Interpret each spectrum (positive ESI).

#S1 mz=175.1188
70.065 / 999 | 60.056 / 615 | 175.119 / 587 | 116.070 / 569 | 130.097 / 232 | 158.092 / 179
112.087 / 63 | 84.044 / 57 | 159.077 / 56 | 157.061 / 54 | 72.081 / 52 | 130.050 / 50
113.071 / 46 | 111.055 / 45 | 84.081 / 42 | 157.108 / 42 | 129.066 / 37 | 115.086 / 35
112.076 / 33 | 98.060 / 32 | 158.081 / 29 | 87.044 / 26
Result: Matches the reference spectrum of Arginine. Formula C6H14N4O2, ion [M+H]+, structure N=C(N)NCCCC(N)C(=O)O. Eluted at 0.3 min.

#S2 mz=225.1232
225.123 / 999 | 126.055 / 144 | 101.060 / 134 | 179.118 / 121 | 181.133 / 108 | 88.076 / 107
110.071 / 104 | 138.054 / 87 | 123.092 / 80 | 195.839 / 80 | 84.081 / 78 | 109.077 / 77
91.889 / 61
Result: Composition C11H17N2O3+; not identified further. Eluted at 0.5 min.

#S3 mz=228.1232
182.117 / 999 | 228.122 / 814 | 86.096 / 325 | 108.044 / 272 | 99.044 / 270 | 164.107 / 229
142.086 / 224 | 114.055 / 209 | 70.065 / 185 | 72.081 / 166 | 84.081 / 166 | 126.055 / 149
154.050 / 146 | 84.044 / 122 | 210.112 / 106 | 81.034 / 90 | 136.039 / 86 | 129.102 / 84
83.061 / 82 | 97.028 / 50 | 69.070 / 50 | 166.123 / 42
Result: Composition C11H18NO4+; not identified further. Eluted at 0.4 min.

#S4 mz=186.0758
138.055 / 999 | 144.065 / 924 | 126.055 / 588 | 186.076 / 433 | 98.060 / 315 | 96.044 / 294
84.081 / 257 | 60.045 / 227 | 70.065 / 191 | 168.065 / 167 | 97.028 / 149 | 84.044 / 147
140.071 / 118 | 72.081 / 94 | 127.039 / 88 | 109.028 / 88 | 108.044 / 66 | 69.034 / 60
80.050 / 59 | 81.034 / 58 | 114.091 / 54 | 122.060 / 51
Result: Composition C8H12NO4+; not identified further. Eluted at 0.3 min.
Possible structures (probability): 0.28 N-acetylglucosamine, CC(=O)NC1C(O)OC(CO)C(O)C1O as [M+H-2H2O]+ | 0.07 CC(=O)NC1=CC(O)C(CO)OC1O as [M+H-H2O]+ | 0.06 CC(=O)NC1C2OCC(O2)C(O)C1O as [M+H-H2O]+ | 0.05 N-Acetyl-D-Mannosamine, CC(=O)NC(C=O)C(O)C(O)C(O)CO as [M+H-2H2O]+ | 0.03 CC(=O)NC1C(O)OC2COC1C2O as [M+H-H2O]+ | 0.51 not listed

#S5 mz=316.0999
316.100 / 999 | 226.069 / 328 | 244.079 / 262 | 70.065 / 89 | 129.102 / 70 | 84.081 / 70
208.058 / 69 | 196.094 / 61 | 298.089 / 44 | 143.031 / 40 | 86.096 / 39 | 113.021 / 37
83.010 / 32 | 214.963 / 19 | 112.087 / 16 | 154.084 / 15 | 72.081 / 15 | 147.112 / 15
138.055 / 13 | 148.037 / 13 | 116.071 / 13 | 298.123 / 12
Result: Tentative: N-Acetylmuramic Acid (C11H19NO8, [M+Na]+), CC(O)=NC1C(O)OC(CO)C(O)C1OC(C)C(=O)O, or a close isomer. Eluted at 0.4 min.

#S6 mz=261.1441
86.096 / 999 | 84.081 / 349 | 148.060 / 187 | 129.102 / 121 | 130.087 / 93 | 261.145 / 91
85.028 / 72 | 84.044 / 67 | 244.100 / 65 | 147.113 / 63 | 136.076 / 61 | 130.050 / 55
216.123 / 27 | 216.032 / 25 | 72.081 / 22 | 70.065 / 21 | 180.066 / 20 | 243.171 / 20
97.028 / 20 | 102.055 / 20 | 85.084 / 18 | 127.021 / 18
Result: [M+H]+ of C11H20N2O5. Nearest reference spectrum Leu-Glu, CC(C)CC(N)C(=O)NC(CCC(=O)O)C(=O)O; the fit is partial, so an isomer is as likely. Eluted at 0.4 min.

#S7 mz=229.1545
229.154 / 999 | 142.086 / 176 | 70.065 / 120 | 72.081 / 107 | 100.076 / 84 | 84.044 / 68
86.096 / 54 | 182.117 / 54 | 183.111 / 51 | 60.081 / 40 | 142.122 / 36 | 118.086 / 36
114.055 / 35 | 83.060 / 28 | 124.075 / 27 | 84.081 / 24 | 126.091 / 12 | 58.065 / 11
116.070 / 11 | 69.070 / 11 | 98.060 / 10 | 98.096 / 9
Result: Composition C11H21N2O3+; not identified further. Eluted at 0.4 min.

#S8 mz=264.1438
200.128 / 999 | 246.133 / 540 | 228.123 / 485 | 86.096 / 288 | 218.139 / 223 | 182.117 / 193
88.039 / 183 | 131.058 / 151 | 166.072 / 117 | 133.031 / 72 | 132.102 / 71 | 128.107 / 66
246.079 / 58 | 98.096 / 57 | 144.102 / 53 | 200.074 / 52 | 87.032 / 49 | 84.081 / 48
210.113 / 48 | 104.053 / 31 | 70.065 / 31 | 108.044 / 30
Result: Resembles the [M+H]+ spectrum of a known compound (CC(C)(C)C(N)C(=O)OCC(=O)C(O)C(O)C(O)CO, m/z 294.1547); the precursor differs by -CH2O. So [M+H]+ of C11H21NO6. Treat the relationship as a lead only. Eluted at 0.4 min.

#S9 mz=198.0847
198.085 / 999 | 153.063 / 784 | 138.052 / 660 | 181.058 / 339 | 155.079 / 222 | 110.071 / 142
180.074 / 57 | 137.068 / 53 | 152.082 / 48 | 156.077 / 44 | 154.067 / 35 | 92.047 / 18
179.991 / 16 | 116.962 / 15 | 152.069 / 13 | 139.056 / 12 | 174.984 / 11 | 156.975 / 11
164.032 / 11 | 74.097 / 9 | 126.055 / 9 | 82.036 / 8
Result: Putatively Citrulline (C6H13N3O3, [M+Na]+): NC(=O)NCCCC(N)C(=O)O. Eluted at 0.3 min.

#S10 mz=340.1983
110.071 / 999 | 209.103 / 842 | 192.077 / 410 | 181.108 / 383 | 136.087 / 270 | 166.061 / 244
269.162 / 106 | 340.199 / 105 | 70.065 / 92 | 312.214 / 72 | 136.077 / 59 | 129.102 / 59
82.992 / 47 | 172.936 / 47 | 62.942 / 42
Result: Likely formula C15H25N5O4 ([M+H]+, ion C15H26N5O4+). Eluted at 0.5 min.
Possible structures for C15H25N5O4 [M+H]+ (probability): 0.14 CCC(C)C(NC(=O)C(Cc1cnc[nH]1)NC(=O)C(C)N)C(=O)O | 0.13 CC(C)CC(NC(=O)C(Cc1cnc[nH]1)NC(=O)C(C)N)C(=O)O | 0.73 not listed

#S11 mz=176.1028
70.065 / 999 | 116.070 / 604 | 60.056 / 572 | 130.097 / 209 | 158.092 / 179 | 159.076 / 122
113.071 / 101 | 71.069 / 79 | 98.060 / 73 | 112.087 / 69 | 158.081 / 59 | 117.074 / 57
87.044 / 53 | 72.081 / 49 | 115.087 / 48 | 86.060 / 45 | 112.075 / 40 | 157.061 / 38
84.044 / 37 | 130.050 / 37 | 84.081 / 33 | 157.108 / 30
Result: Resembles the [M+H]+ spectrum of Arginine (N=C(N)NCCCC(N)C(=O)O, m/z 175.1190); the precursor differs by +O -HN. Likely C6H13N3O3, observed as [M+H]+. Probably NH replaced by O (such as amide to acid); the site is not known. The scaffold is a hypothesis. Eluted at 0.3 min.

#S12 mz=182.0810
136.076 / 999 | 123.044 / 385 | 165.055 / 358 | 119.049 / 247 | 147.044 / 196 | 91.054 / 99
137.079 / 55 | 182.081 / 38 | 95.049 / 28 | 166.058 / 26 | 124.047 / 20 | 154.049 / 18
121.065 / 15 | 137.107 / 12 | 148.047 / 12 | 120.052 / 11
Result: Putatively Tyrosine (C9H11NO3, [M+H]+): c1cc(CC(N)C(=O)O)ccc1O. Eluted at 0.4 min.

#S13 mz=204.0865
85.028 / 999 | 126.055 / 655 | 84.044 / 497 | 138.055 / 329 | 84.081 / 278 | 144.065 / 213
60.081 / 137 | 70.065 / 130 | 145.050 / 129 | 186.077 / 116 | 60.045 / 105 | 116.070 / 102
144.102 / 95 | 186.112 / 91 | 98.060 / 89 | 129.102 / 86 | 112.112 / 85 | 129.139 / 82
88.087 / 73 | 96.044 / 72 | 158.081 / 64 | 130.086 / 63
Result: Composition C8H14NO5+; not identified further. Eluted at 0.4 min.

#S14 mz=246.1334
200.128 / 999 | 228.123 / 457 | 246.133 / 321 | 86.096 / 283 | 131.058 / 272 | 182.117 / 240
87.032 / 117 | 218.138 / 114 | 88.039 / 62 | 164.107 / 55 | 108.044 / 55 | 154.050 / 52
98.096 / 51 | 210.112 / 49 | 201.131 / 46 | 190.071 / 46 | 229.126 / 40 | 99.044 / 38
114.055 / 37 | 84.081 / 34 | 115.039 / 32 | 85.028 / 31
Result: Composition C11H20NO5+; not identified further. Eluted at 0.4 min.

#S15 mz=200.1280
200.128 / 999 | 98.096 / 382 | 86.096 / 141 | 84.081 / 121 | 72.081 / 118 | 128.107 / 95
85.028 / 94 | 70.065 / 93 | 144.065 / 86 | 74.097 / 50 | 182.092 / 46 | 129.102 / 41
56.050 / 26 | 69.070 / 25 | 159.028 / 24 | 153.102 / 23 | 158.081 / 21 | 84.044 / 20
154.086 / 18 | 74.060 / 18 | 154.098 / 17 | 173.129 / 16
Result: Composition C10H18NO3+; not identified further. Eluted at 0.4 min.

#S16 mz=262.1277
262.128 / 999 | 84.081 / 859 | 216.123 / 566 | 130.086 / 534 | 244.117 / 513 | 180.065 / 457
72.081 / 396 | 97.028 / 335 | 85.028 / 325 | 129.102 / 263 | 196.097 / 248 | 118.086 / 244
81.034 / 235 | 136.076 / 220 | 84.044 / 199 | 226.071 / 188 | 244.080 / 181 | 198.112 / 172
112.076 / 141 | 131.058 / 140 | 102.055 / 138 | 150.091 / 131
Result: Composition C11H20NO6+; not identified further. Eluted at 0.3 min.

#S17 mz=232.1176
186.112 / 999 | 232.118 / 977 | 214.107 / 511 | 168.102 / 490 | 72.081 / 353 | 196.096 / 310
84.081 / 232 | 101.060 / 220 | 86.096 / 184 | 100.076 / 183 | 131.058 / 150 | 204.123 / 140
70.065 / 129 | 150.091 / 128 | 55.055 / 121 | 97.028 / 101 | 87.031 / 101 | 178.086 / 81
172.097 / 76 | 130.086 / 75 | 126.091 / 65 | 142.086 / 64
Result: Composition C10H18NO5+; not identified further. Eluted at 0.4 min.

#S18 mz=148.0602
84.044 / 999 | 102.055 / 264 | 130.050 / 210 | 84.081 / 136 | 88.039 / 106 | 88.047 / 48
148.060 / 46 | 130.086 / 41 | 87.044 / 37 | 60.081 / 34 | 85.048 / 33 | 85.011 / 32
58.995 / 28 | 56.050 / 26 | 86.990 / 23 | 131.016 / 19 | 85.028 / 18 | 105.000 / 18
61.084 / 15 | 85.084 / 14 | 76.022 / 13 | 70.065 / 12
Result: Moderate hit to glutamic acid, NC(CCC(=O)O)C(=O)O; C5H9NO4 as [M+H]+. The formula is firmer than the structure. Eluted at 0.3 min.

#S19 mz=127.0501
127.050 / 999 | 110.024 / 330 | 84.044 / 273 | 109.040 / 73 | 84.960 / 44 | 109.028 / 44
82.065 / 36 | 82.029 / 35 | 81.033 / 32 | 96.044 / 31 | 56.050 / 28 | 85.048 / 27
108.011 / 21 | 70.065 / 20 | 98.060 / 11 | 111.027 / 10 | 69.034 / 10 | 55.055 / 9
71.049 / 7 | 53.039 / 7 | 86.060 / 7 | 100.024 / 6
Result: Level 3: C5H6N2O2 | [M+H]+ | Thymine or isomer | Cc1cnc(O)nc1O. Eluted at 0.4 min.

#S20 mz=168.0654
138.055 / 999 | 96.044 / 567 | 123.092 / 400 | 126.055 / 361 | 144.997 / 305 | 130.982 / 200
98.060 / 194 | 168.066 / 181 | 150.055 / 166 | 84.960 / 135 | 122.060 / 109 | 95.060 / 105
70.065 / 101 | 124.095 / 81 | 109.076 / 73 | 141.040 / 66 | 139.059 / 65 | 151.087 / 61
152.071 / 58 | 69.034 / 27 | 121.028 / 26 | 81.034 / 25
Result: Composition C8H10NO3+; not identified further. Eluted at 0.4 min.

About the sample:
Organism: Rattus
Instrument: Q Exactive
Preparation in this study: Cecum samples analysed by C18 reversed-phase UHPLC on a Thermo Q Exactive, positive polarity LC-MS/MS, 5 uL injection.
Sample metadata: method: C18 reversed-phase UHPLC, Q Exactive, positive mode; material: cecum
Dataset: SEED - Rat Cecum
MassIVE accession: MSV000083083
